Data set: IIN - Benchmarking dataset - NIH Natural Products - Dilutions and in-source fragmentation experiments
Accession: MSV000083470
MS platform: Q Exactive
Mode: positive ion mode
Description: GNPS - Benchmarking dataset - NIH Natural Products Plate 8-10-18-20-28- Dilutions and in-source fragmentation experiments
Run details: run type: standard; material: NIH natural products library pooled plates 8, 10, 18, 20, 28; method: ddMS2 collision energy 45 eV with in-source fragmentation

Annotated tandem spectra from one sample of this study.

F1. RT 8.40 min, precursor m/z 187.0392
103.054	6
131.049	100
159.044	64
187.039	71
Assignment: The ion is C11H7O3+. Class: Coumarins and derivatives. Estimated probability 0.99.
Annotated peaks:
  103.054 C8H7+ (loss of C3O3)
  131.049 C9H7O+ (loss of C2O2)
  159.044 C10H7O2+ (loss of CO)
  187.039 C11H7O3+ precursor

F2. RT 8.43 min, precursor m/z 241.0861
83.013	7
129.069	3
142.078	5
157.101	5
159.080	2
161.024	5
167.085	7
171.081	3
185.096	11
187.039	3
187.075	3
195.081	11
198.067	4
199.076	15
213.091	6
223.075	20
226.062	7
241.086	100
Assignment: The ion is C15H13O3+. Estimated probability 1.00.
Annotated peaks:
  83.013 C4H3O2+ (loss of C11H10O)
  129.069 C10H9+ (loss of C5H4O3)
  142.078 C11H10+•
  157.101 C12H13+ (loss of C3O3)
  159.080 C11H11O+ (loss of C4H2O2)
  161.024 C9H5O3+ (loss of C6H8)
  167.085 C13H11+ (loss of C2H2O3)
  171.081 C12H11O+ (loss of C3H2O2)
  185.096 C13H13O+ (loss of C2O2)
  187.039 C11H7O3+ (loss of C4H6)
  187.075 C12H11O2+ (loss of C3H2O)
  195.081 C14H11O+ (loss of CH2O2)
  198.067 C13H10O2+•
  199.076 C13H11O2+ (loss of C2H2O)
  213.091 C14H13O2+ (loss of CO)
  223.075 C15H11O2+ (loss of H2O)
  226.062 C14H10O3+•
  241.086 C15H13O3+ precursor

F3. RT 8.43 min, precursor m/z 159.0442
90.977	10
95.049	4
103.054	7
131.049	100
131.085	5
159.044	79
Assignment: The ion is C10H7O2+. Possibly formed in the source. Estimated probability 1.00.
Annotated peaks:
  103.054 C8H7+ (loss of C2O2)
  131.049 C9H7O+ (loss of CO)
  159.044 C10H7O2+ precursor

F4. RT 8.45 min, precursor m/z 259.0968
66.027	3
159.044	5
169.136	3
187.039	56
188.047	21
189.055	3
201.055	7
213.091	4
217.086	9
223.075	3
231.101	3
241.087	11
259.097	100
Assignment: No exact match. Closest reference: Lapachol, CC(C)=CCC1=C(O)C(=O)c2ccccc2C1=O ([M+H]+ 243.1016), shifted by +15.9949 (+O). Ion C15H15O4+, neutral C15H14O4. Reads as an extra oxygen (hydroxylated or oxidized form). The scaffold is a hypothesis.
Annotated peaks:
  159.044 C10H7O2+ (loss of C5H8O2)
  187.039 C11H7O3+ (loss of C4H8O)
  188.047 C11H8O3+•
  189.055 C11H9O3+ (loss of C4H6O)
  201.055 C12H9O3+ (loss of C3H6O)
  213.091 C14H13O2+ (loss of CH2O2)
  223.075 C15H11O2+ (loss of 2 H2O)
  241.087 C15H13O3+ (loss of H2O)
  259.097 C15H15O4+ precursor

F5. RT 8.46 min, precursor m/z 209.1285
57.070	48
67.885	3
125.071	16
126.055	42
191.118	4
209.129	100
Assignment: The ion is C11H17N2O2+. Estimated probability 0.98.
Annotated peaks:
  57.070 C4H9+ (loss of C7H8N2O2)
  125.071 C6H9N2O+ (loss of C5H8O)
  126.055 C6H8NO2+ (loss of C5H9N)
  191.118 C11H15N2O+ (loss of H2O)
  209.129 C11H17N2O2+ precursor

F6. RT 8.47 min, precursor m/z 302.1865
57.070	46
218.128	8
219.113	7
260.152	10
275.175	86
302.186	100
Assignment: The ion is C17H24N3O2+. Estimated probability 0.98.
Annotated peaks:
  57.070 C4H9+
  218.128 C12H16N3O+ (loss of C5H8O)
  219.113 C12H15N2O2+ (loss of C5H9N)
  260.152 C15H20N2O2+•
  275.175 C16H23N2O2+ (loss of HCN)
  302.186 C17H24N3O2+ precursor

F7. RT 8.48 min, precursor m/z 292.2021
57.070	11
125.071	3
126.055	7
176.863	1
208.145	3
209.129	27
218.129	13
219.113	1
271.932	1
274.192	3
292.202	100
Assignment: The ion is C16H26N3O2+. Class: Organonitrogen compounds. Estimated probability 0.99.
Annotated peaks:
  57.070 C4H9+
  125.071 C6H9N2O+ (loss of C10H17NO)
  126.055 C6H8NO2+ (loss of C10H18N2)
  208.145 C11H18N3O+ (loss of C5H8O)
  209.129 C11H17N2O2+ (loss of C5H9N)
  218.129 C12H16N3O+ (loss of C4H10O)
  219.113 C12H15N2O2+ (loss of C4H11N)
  274.192 C16H24N3O+ (loss of H2O)
  292.202 C16H26N3O2+ precursor

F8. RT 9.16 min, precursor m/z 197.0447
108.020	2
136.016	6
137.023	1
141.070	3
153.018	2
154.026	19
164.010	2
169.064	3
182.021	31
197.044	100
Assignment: The ion is C9H9O5+. Estimated probability 1.00.
Annotated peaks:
  136.016 C7H4O3+•
  137.023 C7H5O3+ (loss of C2H4O2)
  153.018 C7H5O4+ (loss of C2H4O)
  154.026 C7H6O4+•
  182.021 C8H6O5+•
  197.044 C9H9O5+ precursor

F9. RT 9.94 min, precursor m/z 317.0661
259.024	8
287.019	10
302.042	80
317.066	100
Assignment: The ion is C16H13O7+. Estimated probability 0.99.
Annotated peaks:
  259.024 C13H7O6+ (loss of C3H6O)
  302.042 C15H10O7+•
  317.066 C16H13O7+ precursor

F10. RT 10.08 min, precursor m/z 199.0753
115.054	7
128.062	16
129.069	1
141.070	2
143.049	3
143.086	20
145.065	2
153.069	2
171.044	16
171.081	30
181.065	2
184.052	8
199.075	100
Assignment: The ion is C13H11O2+. Estimated probability 1.00.
Annotated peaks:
  115.054 C9H7+ (loss of C4H4O2)
  128.062 C10H8+•
  129.069 C10H9+ (loss of C3H2O2)
  141.070 C11H9+ (loss of C2H2O2)
  143.049 C10H7O+ (loss of C3H4O)
  143.086 C11H11+ (loss of C2O2)
  145.065 C10H9O+ (loss of C3H2O)
  153.069 C12H9+ (loss of CH2O2)
  171.044 C11H7O2+ (loss of C2H4)
  171.081 C12H11O+ (loss of CO)
  181.065 C13H9O+ (loss of H2O)
  184.052 C12H8O2+•
  199.075 C13H11O2+ precursor

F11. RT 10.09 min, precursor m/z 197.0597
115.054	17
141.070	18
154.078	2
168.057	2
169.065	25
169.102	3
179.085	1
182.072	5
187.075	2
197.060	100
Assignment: The ion is C13H9O2+. Estimated probability 1.00.
Annotated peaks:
  115.054 C9H7+ (loss of C4H2O2)
  141.070 C11H9+ (loss of C2O2)
  169.065 C12H9O+ (loss of CO)
  197.060 C13H9O2+ precursor

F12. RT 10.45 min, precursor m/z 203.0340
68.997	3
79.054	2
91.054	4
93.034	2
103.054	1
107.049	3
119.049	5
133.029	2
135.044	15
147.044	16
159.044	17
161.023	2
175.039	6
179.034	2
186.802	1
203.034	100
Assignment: The ion is C11H7O4+. Estimated probability 1.00.
Annotated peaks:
  68.997 C3HO2+ (loss of C8H6O2)
  103.054 C8H7+ (loss of C3O4)
  119.049 C8H7O+ (loss of C3O3)
  133.029 C8H5O2+ (loss of C3H2O2)
  147.044 C9H7O2+ (loss of C2O2)
  159.044 C10H7O2+ (loss of CO2)
  161.023 C9H5O3+ (loss of C2H2O)
  175.039 C10H7O3+ (loss of CO)
  203.034 C11H7O4+ precursor

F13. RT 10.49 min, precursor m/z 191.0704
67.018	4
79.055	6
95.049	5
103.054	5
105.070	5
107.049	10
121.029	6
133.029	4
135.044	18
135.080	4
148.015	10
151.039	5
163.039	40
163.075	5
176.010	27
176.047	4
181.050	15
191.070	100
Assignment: The ion is C11H11O3+. Estimated probability 1.00.
Annotated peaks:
  67.018 C4H3O+ (loss of C7H8O2)
  79.055 C6H7+ (loss of C5H4O3)
  95.049 C6H7O+ (loss of C5H4O2)
  103.054 C8H7+ (loss of C3H4O3)
  105.070 C8H9+ (loss of C3H2O3)
  107.049 C7H7O+ (loss of C4H4O2)
  121.029 C7H5O2+ (loss of C4H6O)
  133.029 C8H5O2+ (loss of C3H6O)
  135.044 C8H7O2+ (loss of C3H4O)
  135.080 C9H11O+ (loss of C2O2)
  151.039 C8H7O3+ (loss of C3H4)
  163.039 C9H7O3+ (loss of C2H4)
  163.075 C10H11O2+ (loss of CO)
  191.070 C11H11O3+ precursor

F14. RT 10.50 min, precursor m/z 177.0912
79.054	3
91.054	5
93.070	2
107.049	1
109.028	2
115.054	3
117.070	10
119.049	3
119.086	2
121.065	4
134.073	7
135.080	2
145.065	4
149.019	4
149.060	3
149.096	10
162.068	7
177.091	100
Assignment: The ion is C11H13O2+. Estimated probability 1.00.
Annotated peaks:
  79.054 C6H7+ (loss of C5H6O2)
  91.054 C7H7+ (loss of C4H6O2)
  93.070 C7H9+ (loss of C4H4O2)
  107.049 C7H7O+ (loss of C4H6O)
  109.028 C6H5O2+ (loss of C5H8)
  115.054 C9H7+ (loss of C2H6O2)
  117.070 C9H9+ (loss of C2H4O2)
  119.049 C8H7O+ (loss of C3H6O)
  119.086 C9H11+ (loss of C2H2O2)
  121.065 C8H9O+ (loss of C3H4O)
  134.073 C9H10O+•
  135.080 C9H11O+ (loss of C2H2O)
  145.065 C10H9O+ (loss of CH4O)
  149.060 C9H9O2+ (loss of C2H4)
  149.096 C10H13O+ (loss of CO)
  162.068 C10H10O2+•
  177.091 C11H13O2+ precursor

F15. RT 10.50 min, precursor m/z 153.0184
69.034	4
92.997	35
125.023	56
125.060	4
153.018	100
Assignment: Tentative composition C7H5O4+. Estimated probability 0.76.
Annotated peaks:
  69.034 C4H5O+ (loss of C3O3)
  125.023 C6H5O3+ (loss of CO)
  153.018 C7H5O4+ precursor

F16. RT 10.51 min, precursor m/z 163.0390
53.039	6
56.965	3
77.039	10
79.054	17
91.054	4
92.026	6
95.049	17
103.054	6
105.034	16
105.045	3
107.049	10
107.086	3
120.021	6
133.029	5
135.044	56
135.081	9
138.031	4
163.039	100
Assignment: The ion is C9H7O3+. Estimated probability 1.00.
Annotated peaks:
  77.039 C6H5+ (loss of C3H2O3)
  79.054 C6H7+ (loss of C3O3)
  91.054 C7H7+ (loss of C2O3)
  92.026 C6H4O+•
  105.034 C7H5O+ (loss of C2H2O2)
  107.049 C7H7O+ (loss of C2O2)
  120.021 C7H4O2+•
  133.029 C8H5O2+ (loss of CH2O)
  135.044 C8H7O2+ (loss of CO)
  163.039 C9H7O3+ precursor

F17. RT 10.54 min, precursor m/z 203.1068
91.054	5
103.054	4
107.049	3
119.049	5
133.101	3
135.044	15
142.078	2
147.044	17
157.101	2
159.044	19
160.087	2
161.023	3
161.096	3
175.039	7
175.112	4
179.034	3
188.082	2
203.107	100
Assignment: The ion is C13H15O2+. Estimated probability 0.96.
Annotated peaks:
  91.054 C7H7+ (loss of C6H8O2)
  103.054 C8H7+ (loss of C5H8O2)
  107.049 C7H7O+ (loss of C6H8O)
  119.049 C8H7O+ (loss of C5H8O)
  133.101 C10H13+ (loss of C3H2O2)
  135.044 C8H7O2+ (loss of C5H8)
  142.078 C11H10+•
  147.044 C9H7O2+ (loss of C4H8)
  157.101 C12H13+ (loss of CH2O2)
  159.044 C10H7O2+ (loss of C3H8)
  161.096 C11H13O+ (loss of C2H2O)
  175.112 C12H15O+ (loss of CO)
  203.107 C13H15O2+ precursor

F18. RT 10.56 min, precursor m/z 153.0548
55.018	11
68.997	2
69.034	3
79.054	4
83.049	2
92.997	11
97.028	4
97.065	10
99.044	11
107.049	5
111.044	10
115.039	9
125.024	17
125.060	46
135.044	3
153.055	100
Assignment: The ion is C8H9O3+. Estimated probability 0.99.
Annotated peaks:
  55.018 C3H3O+ (loss of C5H6O2)
  68.997 C3HO2+ (loss of C5H8O)
  69.034 C4H5O+ (loss of C4H4O2)
  79.054 C6H7+ (loss of C2H2O3)
  83.049 C5H7O+ (loss of C3H2O2)
  97.028 C5H5O2+ (loss of C3H4O)
  97.065 C6H9O+ (loss of C2O2)
  99.044 C5H7O2+ (loss of C3H2O)
  107.049 C7H7O+ (loss of CH2O2)
  111.044 C6H7O2+ (loss of C2H2O)
  115.039 C5H7O3+ (loss of C3H2)
  125.024 C6H5O3+ (loss of C2H4)
  125.060 C7H9O2+ (loss of CO)
  135.044 C8H7O2+ (loss of H2O)
  153.055 C8H9O3+ precursor

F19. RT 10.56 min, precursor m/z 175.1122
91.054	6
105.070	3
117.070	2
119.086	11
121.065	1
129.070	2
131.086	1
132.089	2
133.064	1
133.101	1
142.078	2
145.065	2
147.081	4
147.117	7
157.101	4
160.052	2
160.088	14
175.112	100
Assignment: The ion is C12H15O+. Estimated probability 1.00.
Annotated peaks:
  91.054 C7H7+ (loss of C5H8O)
  105.070 C8H9+ (loss of C4H6O)
  117.070 C9H9+ (loss of C3H6O)
  119.086 C9H11+ (loss of C3H4O)
  121.065 C8H9O+ (loss of C4H6)
  129.070 C10H9+ (loss of C2H6O)
  131.086 C10H11+ (loss of C2H4O)
  133.064 C9H9O+ (loss of C3H6)
  133.101 C10H13+ (loss of C2H2O)
  142.078 C11H10+•
  145.065 C10H9O+ (loss of C2H6)
  147.081 C10H11O+ (loss of C2H4)
  147.117 C11H15+ (loss of CO)
  157.101 C12H13+ (loss of H2O)
  160.088 C11H12O+•
  175.112 C12H15O+ precursor

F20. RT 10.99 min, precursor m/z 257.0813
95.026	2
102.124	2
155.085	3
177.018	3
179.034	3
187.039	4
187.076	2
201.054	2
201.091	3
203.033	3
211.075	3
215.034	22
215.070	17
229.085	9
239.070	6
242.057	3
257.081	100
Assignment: The ion is C15H13O4+. Estimated probability 0.99.
Annotated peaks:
  155.085 C12H11+ (loss of C3H2O4)
  177.018 C9H5O4+ (loss of C6H8)
  179.034 C9H7O4+ (loss of C6H6)
  187.039 C11H7O3+ (loss of C4H6O)
  187.076 C12H11O2+ (loss of C3H2O2)
  201.054 C12H9O3+ (loss of C3H4O)
  201.091 C13H13O2+ (loss of C2O2)
  211.075 C14H11O2+ (loss of CH2O2)
  215.034 C12H7O4+ (loss of C3H6)
  215.070 C13H11O3+ (loss of C2H2O)
  239.070 C15H11O3+ (loss of H2O)
  242.057 C14H10O4+•
  257.081 C15H13O4+ precursor

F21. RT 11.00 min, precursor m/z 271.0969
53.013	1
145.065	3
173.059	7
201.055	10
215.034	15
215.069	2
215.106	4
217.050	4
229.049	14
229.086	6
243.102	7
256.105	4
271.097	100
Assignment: The ion is C16H15O4+. Estimated probability 1.00.
Annotated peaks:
  145.065 C10H9O+ (loss of C6H6O3)
  173.059 C11H9O2+ (loss of C5H6O2)
  201.055 C12H9O3+ (loss of C4H6O)
  215.034 C12H7O4+ (loss of C4H8)
  215.106 C14H15O2+ (loss of C2O2)
  217.050 C12H9O4+ (loss of C4H6)
  229.049 C13H9O4+ (loss of C3H6)
  229.086 C14H13O3+ (loss of C2H2O)
  243.102 C15H15O3+ (loss of CO)
  271.097 C16H15O4+ precursor

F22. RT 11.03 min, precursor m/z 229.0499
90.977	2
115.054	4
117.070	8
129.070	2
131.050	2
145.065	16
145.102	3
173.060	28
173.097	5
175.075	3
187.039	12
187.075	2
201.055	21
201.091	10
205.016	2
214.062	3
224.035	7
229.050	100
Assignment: The ion is C13H9O4+. Estimated probability 0.99.
Annotated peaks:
  115.054 C9H7+ (loss of C4H2O4)
  129.070 C10H9+ (loss of C3O4)
  131.050 C9H7O+ (loss of C4H2O3)
  145.065 C10H9O+ (loss of C3O3)
  173.060 C11H9O2+ (loss of C2O2)
  187.039 C11H7O3+ (loss of C2H2O)
  201.055 C12H9O3+ (loss of CO)
  229.050 C13H9O4+ precursor

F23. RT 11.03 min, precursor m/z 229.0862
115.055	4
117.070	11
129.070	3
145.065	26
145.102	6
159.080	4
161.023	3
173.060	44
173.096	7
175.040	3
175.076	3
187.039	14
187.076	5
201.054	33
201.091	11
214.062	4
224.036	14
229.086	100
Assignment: The ion is C14H13O3+. Estimated probability 1.00.
Annotated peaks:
  115.055 C9H7+ (loss of C5H6O3)
  117.070 C9H9+ (loss of C5H4O3)
  129.070 C10H9+ (loss of C4H4O3)
  145.065 C10H9O+ (loss of C4H4O2)
  145.102 C11H13+ (loss of C3O3)
  159.080 C11H11O+ (loss of C3H2O2)
  161.023 C9H5O3+ (loss of C5H8)
  173.060 C11H9O2+ (loss of C3H4O)
  173.096 C12H13O+ (loss of C2O2)
  175.040 C10H7O3+ (loss of C4H6)
  175.076 C11H11O2+ (loss of C3H2O)
  187.039 C11H7O3+ (loss of C3H6)
  187.076 C12H11O2+ (loss of C2H2O)
  201.054 C12H9O3+ (loss of C2H4)
  201.091 C13H13O2+ (loss of CO)
  229.086 C14H13O3+ precursor

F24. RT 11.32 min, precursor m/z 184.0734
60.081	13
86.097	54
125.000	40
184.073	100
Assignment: The ion is C5H15NO4P+. Estimated probability 1.00.
Annotated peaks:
  60.081 C3H10N+ (loss of C2H5O4P)
  86.097 C5H12N+ (loss of H3PO4)
  125.000 C2H6O4P+ (loss of C3H9N)
  184.073 C5H15NO4P+ precursor

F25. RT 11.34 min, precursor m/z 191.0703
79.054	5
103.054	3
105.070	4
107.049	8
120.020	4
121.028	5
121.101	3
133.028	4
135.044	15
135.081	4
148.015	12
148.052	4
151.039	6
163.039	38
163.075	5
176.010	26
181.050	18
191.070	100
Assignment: The ion is C11H11O3+. Estimated probability 1.00.
Annotated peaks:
  79.054 C6H7+ (loss of C5H4O3)
  103.054 C8H7+ (loss of C3H4O3)
  105.070 C8H9+ (loss of C3H2O3)
  107.049 C7H7O+ (loss of C4H4O2)
  120.020 C7H4O2+•
  121.028 C7H5O2+ (loss of C4H6O)
  133.028 C8H5O2+ (loss of C3H6O)
  135.044 C8H7O2+ (loss of C3H4O)
  135.081 C9H11O+ (loss of C2O2)
  151.039 C8H7O3+ (loss of C3H4)
  163.039 C9H7O3+ (loss of C2H4)
  163.075 C10H11O2+ (loss of CO)
  191.070 C11H11O3+ precursor

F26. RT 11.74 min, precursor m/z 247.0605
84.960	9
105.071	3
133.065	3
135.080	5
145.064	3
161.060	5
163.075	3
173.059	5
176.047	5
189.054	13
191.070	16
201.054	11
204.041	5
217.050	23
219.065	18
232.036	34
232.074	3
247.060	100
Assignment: Likely formula C13H10O5 ([M+H]+, ion C13H11O5+). Estimated probability 0.91.
Annotated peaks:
  133.065 C9H9O+ (loss of C4H2O4)
  145.064 C10H9O+ (loss of C3H2O4)
  161.060 C10H9O2+ (loss of C3H2O3)
  163.075 C10H11O2+ (loss of C3O3)
  173.059 C11H9O2+ (loss of C2H2O3)
  176.047 C10H8O3+•
  189.054 C11H9O3+ (loss of C2H2O2)
  191.070 C11H11O3+ (loss of C2O2)
  201.054 C12H9O3+ (loss of CH2O2)
  204.041 C11H8O4+•
  217.050 C12H9O4+ (loss of CH2O)
  219.065 C12H11O4+ (loss of CO)
  232.036 C12H8O5+•
  247.060 C13H11O5+ precursor

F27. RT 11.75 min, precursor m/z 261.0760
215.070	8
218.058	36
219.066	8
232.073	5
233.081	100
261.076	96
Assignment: The ion is C14H13O5+. Estimated probability 0.99.
Annotated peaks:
  215.070 C13H11O3+ (loss of CH2O2)
  218.058 C12H10O4+•
  219.066 C12H11O4+ (loss of C2H2O)
  233.081 C13H13O4+ (loss of CO)
  261.076 C14H13O5+ precursor

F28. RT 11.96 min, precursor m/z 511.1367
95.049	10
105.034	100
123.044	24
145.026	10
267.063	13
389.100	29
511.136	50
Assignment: Likely formula C28H24O8 ([M+Na]+, ion C28H24NaO8+). Class: Benzene and substituted derivatives. Estimated probability 0.98.
Annotated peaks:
  95.049 C6H7O+
  105.034 C7H5O+
  123.044 C7H7O2+
  145.026 C7H6NaO2+
  267.063 C14H12NaO4+
  389.100 C21H18NaO6+ (loss of C7H6O2)
  511.136 C28H24NaO8+ precursor
Chance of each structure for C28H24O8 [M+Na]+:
  O=C(OCC1=CC(OC(=O)c2ccccc2)C(O)C(OC(=O)c2ccccc2)C1O)c1ccccc1, p=0.23
  O=C(OCC1=CC(O)C(O)C(OC(=O)c2ccccc2)C1OC(=O)c1ccccc1)c1ccccc1, p=0.12
  O=C(OCC1=CC(OC(=O)c2ccccc2)C(OC(=O)c2ccccc2)C(O)C1O)c1ccccc1, p=0.09
  O=C(OCC(OC(=O)c1ccccc1)C1C(=O)CC(O)C1OC(=O)c1ccccc1)c1ccccc1, p=0.03
  not listed, p=0.53

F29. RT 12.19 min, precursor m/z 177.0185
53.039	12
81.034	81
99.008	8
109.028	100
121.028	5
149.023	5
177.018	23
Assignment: The ion is C9H5O4+. Estimated probability 0.99.
Annotated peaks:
  121.028 C7H5O2+ (loss of C2O2)
  149.023 C8H5O3+ (loss of CO)
  177.018 C9H5O4+ precursor
